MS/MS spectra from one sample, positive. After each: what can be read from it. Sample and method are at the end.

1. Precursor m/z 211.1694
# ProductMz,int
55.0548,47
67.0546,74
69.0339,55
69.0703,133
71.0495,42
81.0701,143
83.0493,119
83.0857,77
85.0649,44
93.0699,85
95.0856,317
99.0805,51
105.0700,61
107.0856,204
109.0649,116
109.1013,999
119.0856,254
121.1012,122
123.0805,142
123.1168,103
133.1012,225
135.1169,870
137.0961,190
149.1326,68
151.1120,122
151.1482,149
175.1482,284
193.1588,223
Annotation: The ion is C13H23O2+. Estimated probability 1.00. It comes off at 192 s.
Peaks:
55.0548: C4H7+
67.0546: C5H7+
69.0339: C4H5O+
69.0703: C5H9+
71.0495: C4H7O+
81.0701: C6H9+
83.0493: C5H7O+
83.0857: C6H11+
85.0649: C5H9O+
93.0699: C7H9+
95.0856: C7H11+
99.0805: C6H11O+
105.0700: C8H9+
107.0856: C8H11+
109.0649: C7H9O+
109.1013: C8H13+
123.1168: C9H15+ loss of C4H8O2
135.1169: C10H15+ loss of C3H8O2
137.0961: C9H13O+ loss of C4H10O
149.1326: C11H17+ loss of C2H6O2
151.1120: C10H15O+ loss of C3H8O
151.1482: C11H19+ loss of C2H4O2
175.1482: C13H19+ loss of 2 H2O
193.1588: C13H21O+ loss of H2O

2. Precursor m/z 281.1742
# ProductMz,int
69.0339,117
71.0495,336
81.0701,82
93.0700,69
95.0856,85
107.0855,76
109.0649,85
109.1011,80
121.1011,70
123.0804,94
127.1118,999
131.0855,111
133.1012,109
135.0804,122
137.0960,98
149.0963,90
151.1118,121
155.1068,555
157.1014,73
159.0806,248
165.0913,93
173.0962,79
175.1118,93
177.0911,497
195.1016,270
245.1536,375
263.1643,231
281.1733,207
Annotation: The ion is C16H25O4+. Estimated probability 0.99. It comes off at 203 s.
Peaks:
69.0339: C4H5O+
71.0495: C4H7O+
81.0701: C6H9+
93.0700: C7H9+
95.0856: C7H11+
107.0855: C8H11+
109.0649: C7H9O+
109.1011: C8H13+
127.1118: C8H15O+
131.0855: C10H11+
137.0960: C9H13O+
149.0963: C10H13O+
151.1118: C10H15O+
155.1068: C9H15O2+
165.0913: C10H13O2+
175.1118: C12H15O+
177.0911: C11H13O2+
195.1016: C11H15O3+ loss of C5H10O
245.1536: C16H21O2+ loss of 2 H2O
263.1643: C16H23O3+ loss of H2O
281.1733: precursor

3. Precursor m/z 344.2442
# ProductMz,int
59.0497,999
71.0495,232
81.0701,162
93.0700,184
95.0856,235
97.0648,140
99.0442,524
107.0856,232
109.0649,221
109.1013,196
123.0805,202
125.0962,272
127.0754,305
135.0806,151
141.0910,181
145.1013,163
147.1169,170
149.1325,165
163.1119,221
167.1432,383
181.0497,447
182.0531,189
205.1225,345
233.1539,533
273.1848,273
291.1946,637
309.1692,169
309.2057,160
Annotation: Ion C18H34NO5+, likely [M+NH4]+ of C18H30O5; structure open. Estimated probability 0.98. It comes off at 191 s.
Peaks:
59.0497: C3H7O+
71.0495: C4H7O+
81.0701: C6H9+
93.0700: C7H9+
95.0856: C7H11+
97.0648: C6H9O+
99.0442: C5H7O2+
107.0856: C8H11+
109.0649: C7H9O+
109.1013: C8H13+
127.0754: C7H11O2+
141.0910: C8H13O2+
145.1013: C11H13+
147.1169: C11H15+
149.1325: C11H17+
163.1119: C11H15O+
167.1432: C11H19O+
181.0497: C9H9O4+
233.1539: C15H21O2+
273.1848: C18H25O2+ loss of H9NO3
291.1946: C18H27O3+ loss of 2 H2O + NH3
309.2057: C18H29O4+ loss of H2O + NH3

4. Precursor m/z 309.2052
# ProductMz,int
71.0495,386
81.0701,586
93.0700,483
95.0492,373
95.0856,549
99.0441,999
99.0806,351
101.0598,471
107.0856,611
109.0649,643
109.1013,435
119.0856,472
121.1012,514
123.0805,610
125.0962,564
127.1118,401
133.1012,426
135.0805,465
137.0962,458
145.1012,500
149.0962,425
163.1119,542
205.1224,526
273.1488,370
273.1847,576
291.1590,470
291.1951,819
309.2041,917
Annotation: The ion is C18H29O4+. Estimated probability 1.00. It comes off at 192 s.
Peaks:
71.0495: C4H7O+
81.0701: C6H9+
93.0700: C7H9+
95.0492: C6H7O+
95.0856: C7H11+
99.0441: C5H7O2+
99.0806: C6H11O+
101.0598: C5H9O2+
107.0856: C8H11+
109.0649: C7H9O+
109.1013: C8H13+
119.0856: C9H11+
127.1118: C8H15O+
137.0962: C9H13O+
145.1012: C11H13+
149.0962: C10H13O+
163.1119: C11H15O+
205.1224: C13H17O2+
273.1847: C18H25O2+ loss of 2 H2O
291.1951: C18H27O3+ loss of H2O
309.2041: precursor

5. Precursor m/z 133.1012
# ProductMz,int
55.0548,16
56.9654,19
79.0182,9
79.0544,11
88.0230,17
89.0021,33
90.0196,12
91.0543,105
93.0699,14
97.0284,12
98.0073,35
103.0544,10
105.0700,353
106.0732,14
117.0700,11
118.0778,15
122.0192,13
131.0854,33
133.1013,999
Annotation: The ion is C10H13+. Estimated probability 1.00. Possibly an in-source product of scan 1. It comes off at 192 s.
Peaks:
55.0548: C4H7+ loss of C6H6
91.0543: C7H7+ loss of C3H6
105.0700: C8H9+ loss of C2H4

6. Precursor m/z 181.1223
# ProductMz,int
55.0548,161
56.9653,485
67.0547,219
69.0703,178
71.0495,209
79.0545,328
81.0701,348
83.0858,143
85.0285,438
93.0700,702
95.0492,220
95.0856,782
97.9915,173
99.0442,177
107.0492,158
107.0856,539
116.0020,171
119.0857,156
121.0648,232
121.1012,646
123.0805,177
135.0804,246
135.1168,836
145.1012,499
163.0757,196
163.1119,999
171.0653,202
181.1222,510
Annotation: The ion is C11H17O2+. Estimated probability 1.00. It comes off at 202 s.
Peaks:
55.0548: C4H7+
67.0547: C5H7+
69.0703: C5H9+
71.0495: C4H7O+
79.0545: C6H7+
81.0701: C6H9+
83.0858: C6H11+ loss of C5H6O2
85.0285: C4H5O2+ loss of C7H12
93.0700: C7H9+ loss of C4H8O2
95.0492: C6H7O+ loss of C5H10O
95.0856: C7H11+ loss of C4H6O2
99.0442: C5H7O2+ loss of C6H10
107.0492: C7H7O+ loss of C4H10O
107.0856: C8H11+ loss of C3H6O2
119.0857: C9H11+ loss of C2H6O2
121.0648: C8H9O+ loss of C3H8O
135.1168: C10H15+ loss of CH2O2
145.1012: C11H13+ loss of 2 H2O
163.1119: C11H15O+ loss of H2O
181.1222: precursor

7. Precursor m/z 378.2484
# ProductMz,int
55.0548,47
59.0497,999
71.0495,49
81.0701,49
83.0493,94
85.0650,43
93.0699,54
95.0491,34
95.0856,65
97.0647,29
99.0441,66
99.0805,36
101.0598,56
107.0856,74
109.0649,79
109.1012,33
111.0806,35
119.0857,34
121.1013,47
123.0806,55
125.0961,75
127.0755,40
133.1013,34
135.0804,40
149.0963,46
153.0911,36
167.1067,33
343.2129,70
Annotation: Ion C18H36NO7+, likely [M+NH4]+ of C18H32O7; structure open. Estimated probability 0.98. It comes off at 190 s.
Peaks:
55.0548: C4H7+
59.0497: C3H7O+
71.0495: C4H7O+
81.0701: C6H9+
83.0493: C5H7O+
85.0650: C5H9O+
93.0699: C7H9+
95.0856: C7H11+
99.0441: C5H7O2+
101.0598: C5H9O2+
107.0856: C8H11+
109.0649: C7H9O+
149.0963: C10H13O+
343.2129: C18H31O6+ loss of H2O + NH3

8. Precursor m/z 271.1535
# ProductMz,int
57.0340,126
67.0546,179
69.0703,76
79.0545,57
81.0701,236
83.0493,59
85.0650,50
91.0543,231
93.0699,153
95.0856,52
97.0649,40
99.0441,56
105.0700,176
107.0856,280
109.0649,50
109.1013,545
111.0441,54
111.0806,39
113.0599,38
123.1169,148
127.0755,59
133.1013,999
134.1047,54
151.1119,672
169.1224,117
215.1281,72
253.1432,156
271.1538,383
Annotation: The ion is C14H23O5+. Estimated probability 0.99. It comes off at 193 s.
Peaks:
57.0340: C3H5O+
67.0546: C5H7+
69.0703: C5H9+
79.0545: C6H7+
81.0701: C6H9+
83.0493: C5H7O+
85.0650: C5H9O+
91.0543: C7H7+
93.0699: C7H9+
95.0856: C7H11+
97.0649: C6H9O+
99.0441: C5H7O2+
105.0700: C8H9+
107.0856: C8H11+
109.0649: C7H9O+
109.1013: C8H13+
111.0441: C6H7O2+
123.1169: C9H15+
127.0755: C7H11O2+
151.1119: C10H15O+
169.1224: C10H17O2+
215.1281: C11H19O4+ loss of C3H4O
253.1432: C14H21O4+ loss of H2O
271.1538: precursor

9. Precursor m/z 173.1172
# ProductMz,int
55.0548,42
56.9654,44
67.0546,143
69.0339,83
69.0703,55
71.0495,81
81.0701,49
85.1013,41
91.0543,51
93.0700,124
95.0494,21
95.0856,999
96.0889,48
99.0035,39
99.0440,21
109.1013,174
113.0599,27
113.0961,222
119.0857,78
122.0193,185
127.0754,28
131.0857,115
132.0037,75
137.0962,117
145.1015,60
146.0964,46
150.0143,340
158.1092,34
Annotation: Ion C9H17O3+, likely [M+H]+ of C9H16O3; structure open. Estimated probability 0.95. It comes off at 197 s.
Peaks:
55.0548: C4H7+
67.0546: C5H7+
69.0339: C4H5O+
69.0703: C5H9+
71.0495: C4H7O+
81.0701: C6H9+ loss of C3H8O3
85.1013: C6H13+ loss of C3H4O3
91.0543: C7H7+ loss of C2H10O3
93.0700: C7H9+ loss of C2H8O3
95.0856: C7H11+ loss of C2H6O3
109.1013: C8H13+ loss of CH2O2 + H2O
113.0961: C7H13O+ loss of C2H4O2
119.0857: C9H11+ loss of 3 H2O
137.0962: C9H13O+ loss of 2 H2O

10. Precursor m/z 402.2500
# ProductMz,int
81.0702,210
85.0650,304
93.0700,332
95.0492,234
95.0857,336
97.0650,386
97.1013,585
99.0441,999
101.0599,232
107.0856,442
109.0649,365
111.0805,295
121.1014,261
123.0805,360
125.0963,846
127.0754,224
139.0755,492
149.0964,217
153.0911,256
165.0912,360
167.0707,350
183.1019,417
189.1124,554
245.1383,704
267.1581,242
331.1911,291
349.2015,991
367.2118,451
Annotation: Ion C20H36NO7+, likely [M+NH4]+ of C20H32O7; structure open. Estimated probability 0.95. It comes off at 191 s.
Peaks:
81.0702: C6H9+
85.0650: C5H9O+
93.0700: C7H9+
95.0492: C6H7O+
95.0857: C7H11+
97.0650: C6H9O+
97.1013: C7H13+
99.0441: C5H7O2+
101.0599: C5H9O2+
107.0856: C8H11+
109.0649: C7H9O+
111.0805: C7H11O+
127.0754: C7H11O2+
139.0755: C8H11O2+
149.0964: C10H13O+
153.0911: C9H13O2+
165.0912: C10H13O2+
167.0707: C9H11O3+
183.1019: C10H15O3+
189.1124: C9H17O4+
245.1383: C12H21O5+
267.1581: C15H23O4+
331.1911: C20H27O4+ loss of H9NO3
349.2015: C20H29O5+ loss of 2 H2O + NH3
367.2118: C20H31O6+ loss of H2O + NH3

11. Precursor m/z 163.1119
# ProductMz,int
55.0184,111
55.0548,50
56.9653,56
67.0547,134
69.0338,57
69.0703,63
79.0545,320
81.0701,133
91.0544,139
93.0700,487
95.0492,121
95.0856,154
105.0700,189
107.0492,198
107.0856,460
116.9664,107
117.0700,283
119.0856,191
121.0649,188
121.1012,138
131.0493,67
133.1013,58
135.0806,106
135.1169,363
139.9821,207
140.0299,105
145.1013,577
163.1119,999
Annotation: The ion is C11H15O+. Estimated probability 1.00. It comes off at 201 s.
Peaks:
55.0184: C3H3O+
55.0548: C4H7+
67.0547: C5H7+ loss of C6H8O
69.0338: C4H5O+ loss of C7H10
69.0703: C5H9+ loss of C6H6O
79.0545: C6H7+ loss of C5H8O
81.0701: C6H9+ loss of C5H6O
91.0544: C7H7+ loss of C4H8O
93.0700: C7H9+ loss of C4H6O
95.0492: C6H7O+ loss of C5H8
95.0856: C7H11+ loss of C4H4O
105.0700: C8H9+ loss of C3H6O
107.0492: C7H7O+ loss of C4H8
107.0856: C8H11+ loss of C3H4O
117.0700: C9H9+ loss of C2H6O
119.0856: C9H11+ loss of C2H4O
121.0649: C8H9O+ loss of C3H6
135.1169: C10H15+ loss of CO
145.1013: C11H13+ loss of H2O
163.1119: precursor

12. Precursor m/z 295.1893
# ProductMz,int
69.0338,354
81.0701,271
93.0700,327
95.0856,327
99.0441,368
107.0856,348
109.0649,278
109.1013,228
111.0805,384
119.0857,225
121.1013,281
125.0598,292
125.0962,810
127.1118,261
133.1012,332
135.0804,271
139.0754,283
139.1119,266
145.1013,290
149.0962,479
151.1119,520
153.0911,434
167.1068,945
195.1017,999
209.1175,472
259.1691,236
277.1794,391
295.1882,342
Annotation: The ion is C17H27O4+. Estimated probability 0.99. It comes off at 193 s.
Peaks:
69.0338: C4H5O+
81.0701: C6H9+
93.0700: C7H9+
95.0856: C7H11+
99.0441: C5H7O2+
107.0856: C8H11+
109.0649: C7H9O+
109.1013: C8H13+
111.0805: C7H11O+
119.0857: C9H11+
125.0598: C7H9O2+
127.1118: C8H15O+
139.0754: C8H11O2+
139.1119: C9H15O+
145.1013: C11H13+
149.0962: C10H13O+
151.1119: C10H15O+
153.0911: C9H13O2+
167.1068: C10H15O2+
195.1017: C11H15O3+
209.1175: C12H17O3+ loss of C5H10O
259.1691: C17H23O2+ loss of 2 H2O
277.1794: C17H25O3+ loss of H2O
295.1882: precursor

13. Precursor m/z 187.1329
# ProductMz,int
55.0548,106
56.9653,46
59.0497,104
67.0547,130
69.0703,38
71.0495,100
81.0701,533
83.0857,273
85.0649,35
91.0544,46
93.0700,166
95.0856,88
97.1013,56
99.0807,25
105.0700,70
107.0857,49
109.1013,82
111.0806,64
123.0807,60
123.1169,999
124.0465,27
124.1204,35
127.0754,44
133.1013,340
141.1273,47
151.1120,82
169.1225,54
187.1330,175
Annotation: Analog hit: 3-hydroxy-8-undecenoic acid | CCC=CCCCCC(O)CC(=O)O | [M+H]+ | delta -14.0157 | -CH2. Ion C10H19O3+, neutral C10H18O3. Treat the relationship as a lead only. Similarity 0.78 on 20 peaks. It comes off at 193 s.
Peaks:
55.0548: C4H7+
59.0497: C3H7O+
67.0547: C5H7+
69.0703: C5H9+
71.0495: C4H7O+
81.0701: C6H9+
83.0857: C6H11+
85.0649: C5H9O+
91.0544: C7H7+ loss of C3H12O3
93.0700: C7H9+ loss of C3H10O3
95.0856: C7H11+ loss of C3H8O3
97.1013: C7H13+ loss of C3H6O3
105.0700: C8H9+ loss of C2H10O3
107.0857: C8H11+ loss of C2H8O3
109.1013: C8H13+ loss of C2H6O3
123.1169: C9H15+ loss of CH2O2 + H2O
127.0754: C7H11O2+ loss of C3H8O
141.1273: C9H17O+ loss of CH2O2
151.1120: C10H15O+ loss of 2 H2O
169.1225: C10H17O2+ loss of H2O
187.1330: precursor

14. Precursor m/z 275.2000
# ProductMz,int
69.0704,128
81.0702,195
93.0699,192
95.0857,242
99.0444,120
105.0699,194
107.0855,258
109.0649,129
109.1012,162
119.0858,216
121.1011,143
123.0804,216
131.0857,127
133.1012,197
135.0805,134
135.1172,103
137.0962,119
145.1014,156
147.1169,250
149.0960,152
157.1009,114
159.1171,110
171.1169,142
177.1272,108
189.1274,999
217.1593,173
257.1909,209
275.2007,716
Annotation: The ion is C18H27O2+. Estimated probability 1.00. It comes off at 199 s.
Peaks:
69.0704: C5H9+
81.0702: C6H9+
93.0699: C7H9+
95.0857: C7H11+
99.0444: C5H7O2+
105.0699: C8H9+
107.0855: C8H11+
109.0649: C7H9O+
109.1012: C8H13+
119.0858: C9H11+
131.0857: C10H11+
135.1172: C10H15+
137.0962: C9H13O+
145.1014: C11H13+
147.1169: C11H15+
149.0960: C10H13O+
157.1009: C12H13+
159.1171: C12H15+
171.1169: C13H15+
177.1272: C12H17O+ loss of C6H10O
189.1274: C13H17O+ loss of C5H10O
217.1593: C15H21O+ loss of C3H6O
257.1909: C18H25O+ loss of H2O
275.2007: precursor

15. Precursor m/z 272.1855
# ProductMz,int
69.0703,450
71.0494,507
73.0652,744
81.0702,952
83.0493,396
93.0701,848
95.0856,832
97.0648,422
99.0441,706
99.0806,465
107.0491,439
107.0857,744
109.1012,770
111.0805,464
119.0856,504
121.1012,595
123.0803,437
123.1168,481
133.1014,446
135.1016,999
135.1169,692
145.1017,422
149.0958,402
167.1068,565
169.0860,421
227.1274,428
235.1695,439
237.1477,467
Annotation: The ion is C14H26NO4+. Estimated probability 1.00. It comes off at 202 s.
Peaks:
69.0703: C5H9+
71.0494: C4H7O+
73.0652: C4H9O+
81.0702: C6H9+
83.0493: C5H7O+
93.0701: C7H9+
95.0856: C7H11+
97.0648: C6H9O+
99.0441: C5H7O2+
99.0806: C6H11O+
107.0491: C7H7O+
107.0857: C8H11+
109.1012: C8H13+
111.0805: C7H11O+
119.0856: C9H11+
123.1168: C9H15+
135.1016: C6H15O3+
135.1169: C10H15+
145.1017: C11H13+
149.0958: C10H13O+
167.1068: C10H15O2+
169.0860: C9H13O3+
227.1274: C12H19O4+ loss of C2H7N
237.1477: C14H21O3+ loss of H2O + NH3

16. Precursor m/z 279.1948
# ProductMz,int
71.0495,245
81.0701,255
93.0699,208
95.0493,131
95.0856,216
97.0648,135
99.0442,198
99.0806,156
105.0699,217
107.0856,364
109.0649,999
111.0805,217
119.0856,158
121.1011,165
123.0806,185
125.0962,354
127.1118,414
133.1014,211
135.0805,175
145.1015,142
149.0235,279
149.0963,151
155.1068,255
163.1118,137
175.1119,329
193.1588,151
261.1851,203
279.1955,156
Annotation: The ion is C17H27O3+. Estimated probability 0.99. It comes off at 192 s.
Peaks:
71.0495: C4H7O+
81.0701: C6H9+
93.0699: C7H9+
95.0493: C6H7O+
95.0856: C7H11+
97.0648: C6H9O+
99.0442: C5H7O2+
99.0806: C6H11O+
105.0699: C8H9+
107.0856: C8H11+
109.0649: C7H9O+
111.0805: C7H11O+
119.0856: C9H11+
127.1118: C8H15O+
145.1015: C11H13+
149.0963: C10H13O+
155.1068: C9H15O2+
163.1118: C11H15O+
175.1119: C12H15O+
193.1588: C13H21O+ loss of C4H6O2
261.1851: C17H25O2+ loss of H2O
279.1955: precursor

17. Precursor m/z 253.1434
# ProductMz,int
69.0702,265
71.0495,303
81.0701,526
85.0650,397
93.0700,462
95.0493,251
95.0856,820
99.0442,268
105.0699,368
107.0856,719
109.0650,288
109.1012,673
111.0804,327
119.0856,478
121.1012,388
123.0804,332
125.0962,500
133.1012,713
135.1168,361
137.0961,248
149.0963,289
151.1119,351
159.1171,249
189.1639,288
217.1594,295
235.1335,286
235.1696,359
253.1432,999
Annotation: The ion is C14H21O4+. Estimated probability 0.98. It comes off at 194 s.
Peaks:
69.0702: C5H9+
71.0495: C4H7O+
81.0701: C6H9+
85.0650: C5H9O+
93.0700: C7H9+
95.0493: C6H7O+
95.0856: C7H11+
99.0442: C5H7O2+
105.0699: C8H9+
107.0856: C8H11+
109.0650: C7H9O+
109.1012: C8H13+
111.0804: C7H11O+
119.0856: C9H11+
135.1168: C10H15+
137.0961: C9H13O+
149.0963: C10H13O+
151.1119: C10H15O+
159.1171: C12H15+ loss of C2H6O4
235.1335: C14H19O3+ loss of H2O
253.1432: precursor

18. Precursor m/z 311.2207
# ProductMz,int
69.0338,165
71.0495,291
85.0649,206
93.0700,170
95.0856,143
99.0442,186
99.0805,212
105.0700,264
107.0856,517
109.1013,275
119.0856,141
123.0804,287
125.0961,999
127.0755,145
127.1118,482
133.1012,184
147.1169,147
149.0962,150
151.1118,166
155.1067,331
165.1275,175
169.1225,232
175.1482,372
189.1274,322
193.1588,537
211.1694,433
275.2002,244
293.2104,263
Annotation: The ion is C18H31O4+. Estimated probability 1.00. It comes off at 203 s.
Peaks:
69.0338: C4H5O+
71.0495: C4H7O+
85.0649: C5H9O+
93.0700: C7H9+
95.0856: C7H11+
99.0442: C5H7O2+
99.0805: C6H11O+
105.0700: C8H9+
107.0856: C8H11+
109.1013: C8H13+
119.0856: C9H11+
127.0755: C7H11O2+
127.1118: C8H15O+
147.1169: C11H15+
149.0962: C10H13O+
151.1118: C10H15O+
155.1067: C9H15O2+
165.1275: C11H17O+
169.1225: C10H17O2+
175.1482: C13H19+
193.1588: C13H21O+
211.1694: C13H23O2+
275.2002: C18H27O2+ loss of 2 H2O
293.2104: C18H29O3+ loss of H2O

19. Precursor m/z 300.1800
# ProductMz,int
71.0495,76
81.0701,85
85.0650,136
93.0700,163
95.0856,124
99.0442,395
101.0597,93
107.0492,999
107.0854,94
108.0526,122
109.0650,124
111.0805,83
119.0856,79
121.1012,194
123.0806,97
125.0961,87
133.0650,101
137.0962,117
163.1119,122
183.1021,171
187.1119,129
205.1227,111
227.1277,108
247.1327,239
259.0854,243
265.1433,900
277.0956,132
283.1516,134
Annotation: Ion C15H26NO5+, likely [M+NH4]+ of C15H22O5; structure open. Estimated probability 0.98. It comes off at 190 s.
Peaks:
71.0495: C4H7O+
81.0701: C6H9+
85.0650: C5H9O+
93.0700: C7H9+
95.0856: C7H11+
99.0442: C5H7O2+
101.0597: C5H9O2+
107.0492: C7H7O+
107.0854: C8H11+
109.0650: C7H9O+
111.0805: C7H11O+
119.0856: C9H11+
133.0650: C9H9O+
137.0962: C9H13O+
163.1119: C11H15O+
183.1021: C10H15O3+
187.1119: C13H15O+
205.1227: C13H17O2+ loss of C2H9NO3
227.1277: C12H19O4+ loss of C3H7NO
247.1327: C15H19O3+ loss of 2 H2O + NH3
265.1433: C15H21O4+ loss of H2O + NH3

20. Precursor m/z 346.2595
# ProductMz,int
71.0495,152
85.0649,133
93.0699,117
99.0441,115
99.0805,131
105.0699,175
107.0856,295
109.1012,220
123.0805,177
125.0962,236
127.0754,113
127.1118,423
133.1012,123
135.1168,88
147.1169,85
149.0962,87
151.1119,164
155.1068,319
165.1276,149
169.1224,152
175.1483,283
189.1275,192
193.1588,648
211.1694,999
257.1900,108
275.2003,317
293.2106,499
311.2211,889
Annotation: Ion C18H36NO5+, likely [M+NH4]+ of C18H32O5; structure open. Estimated probability 0.92. It comes off at 201 s.
Peaks:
71.0495: C4H7O+
85.0649: C5H9O+
93.0699: C7H9+
99.0441: C5H7O2+
99.0805: C6H11O+
105.0699: C8H9+
107.0856: C8H11+
109.1012: C8H13+
127.0754: C7H11O2+
127.1118: C8H15O+
135.1168: C10H15+
147.1169: C11H15+
149.0962: C10H13O+
151.1119: C10H15O+
155.1068: C9H15O2+
165.1276: C11H17O+
169.1224: C10H17O2+
175.1483: C13H19+
189.1275: C13H17O+
211.1694: C13H23O2+
257.1900: C18H25O+ loss of H11NO4
275.2003: C18H27O2+ loss of H9NO3
293.2106: C18H29O3+ loss of 2 H2O + NH3
311.2211: C18H31O4+ loss of H2O + NH3

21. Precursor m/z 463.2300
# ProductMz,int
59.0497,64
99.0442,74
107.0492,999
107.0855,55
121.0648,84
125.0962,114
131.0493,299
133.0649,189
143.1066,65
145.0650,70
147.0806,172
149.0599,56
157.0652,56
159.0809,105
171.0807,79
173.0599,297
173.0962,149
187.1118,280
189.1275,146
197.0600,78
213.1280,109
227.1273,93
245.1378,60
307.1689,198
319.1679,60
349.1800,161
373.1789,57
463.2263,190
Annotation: C25H34O8, [M+H]+: 2-[1,7-bis(4-hydroxyphenyl)heptan-3-yloxy]-6-(hydroxymethyl)oxane-3,4,5-triol or an isomer (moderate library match). OCC1OC(OC(CCCCc2ccc(O)cc2)CCc2ccc(O)cc2)C(O)C(O)C1O. Class: Phenylpropanoids and polyketides / Diarylheptanoids. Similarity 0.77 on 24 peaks. It comes off at 195 s.
Peaks:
107.0492: C7H7O+
121.0648: C8H9O+
131.0493: C9H7O+
133.0649: C9H9O+
145.0650: C10H9O+
147.0806: C10H11O+
149.0599: C9H9O2+
157.0652: C11H9O+
159.0809: C11H11O+
171.0807: C12H11O+
173.0599: C11H9O2+
173.0962: C12H13O+
187.1118: C13H15O+
189.1275: C13H17O+
197.0600: C13H9O2+
213.1280: C15H17O+
319.1679: C22H23O2+
349.1800: C23H25O3+
373.1789: C25H25O3+ loss of H10O5

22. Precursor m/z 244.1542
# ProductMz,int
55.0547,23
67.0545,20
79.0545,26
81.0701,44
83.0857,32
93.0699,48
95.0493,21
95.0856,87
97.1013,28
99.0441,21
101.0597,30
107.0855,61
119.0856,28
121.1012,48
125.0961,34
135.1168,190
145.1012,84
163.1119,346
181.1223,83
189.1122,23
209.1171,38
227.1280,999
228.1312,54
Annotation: The ion is C12H22NO4+. Estimated probability 1.00. It comes off at 203 s.
Peaks:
81.0701: C6H9+
93.0699: C7H9+
95.0856: C7H11+
107.0855: C8H11+
135.1168: C10H15+
145.1012: C11H13+ loss of CH9NO4
163.1119: C11H15O+ loss of CH7NO3
181.1223: C11H17O2+ loss of CH5NO2
227.1280: C12H19O4+ loss of NH3

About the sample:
Organism: Homo sapiens
MS platform: Q Exactive
This injection: extract: ethanol-water (9:1); clinical group: healthy; method: C18 positive ESI, Q Exactive; material: nasal cavity
Project: Amerindians UrbanizationGradient
Keywords: feces, urine, skin, urban
